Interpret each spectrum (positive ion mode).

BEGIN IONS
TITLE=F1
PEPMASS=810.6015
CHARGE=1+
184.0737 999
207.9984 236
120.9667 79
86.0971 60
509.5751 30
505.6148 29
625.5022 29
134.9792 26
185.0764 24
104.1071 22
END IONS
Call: PC 38:4, C46H84NO8P, [M+H]+; phosphatidylcholine by its class-specific fragments. Only the total of carbons and double bonds is known. tR 2050 s. Collision energy 30.
Peak formulas, by exact mass: 86.0971: C5H12N+ | 184.0737: C5H15NO4P+

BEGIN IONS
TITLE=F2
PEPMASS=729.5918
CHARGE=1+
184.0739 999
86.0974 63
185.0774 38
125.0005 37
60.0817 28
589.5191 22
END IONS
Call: sphingomyelin; SM 36:2;O2; C41H81N2O6P; [M+H]+. Sum composition; the individual chains are not resolved. tR 2046 s. Collision energy 30.
Peak formulas, by exact mass: 86.0974: C5H12N+ | 184.0739: C5H15NO4P+

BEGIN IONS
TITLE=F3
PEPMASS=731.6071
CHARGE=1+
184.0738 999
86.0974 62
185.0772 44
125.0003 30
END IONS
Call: sphingomyelin; SM 36:1;O2; C41H83N2O6P; [M+H]+. Only the total of carbons and double bonds is known. tR 2045 s. Collision energy 30.
Peak formulas, by exact mass: 86.0974: C5H12N+ | 184.0738: C5H15NO4P+

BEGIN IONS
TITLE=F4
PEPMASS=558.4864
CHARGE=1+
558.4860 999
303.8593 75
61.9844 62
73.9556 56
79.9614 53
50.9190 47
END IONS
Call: Not annotated. tR 2042 s. Collision energy 30.

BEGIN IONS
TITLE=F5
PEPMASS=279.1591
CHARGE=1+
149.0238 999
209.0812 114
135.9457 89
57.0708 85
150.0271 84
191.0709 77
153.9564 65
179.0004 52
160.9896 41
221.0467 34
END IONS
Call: Likely formula C16H22O4 ([M+H]+, ion C16H23O4+). Likely class: Benzene and substituted derivatives. tR 2046 s. Collision energy 30.
Peak formulas, by exact mass: 57.0708: C4H9+ | 149.0238: C8H5O3+ | 191.0709: C11H11O3+ loss of C5H12O | 209.0812: C11H13O4+ loss of C5H10
Ranked candidates for C16H22O4 [M+H]+: Dibutyl phthalate, CCCCOC(=O)c1ccccc1C(=O)OCCCC: 0.30 | Diisobutyl phthalate, CC(C)COC(=O)c1ccccc1C(=O)OCC(C)C: 0.09 | none of these: 0.61

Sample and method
Source given for the study: Reticulitermes speratus
Acquired on: Q Exactive
Sample metadata: organism: Reticulitermes speratus; isolate: WMC_MT548; tissue: Worker midgut content
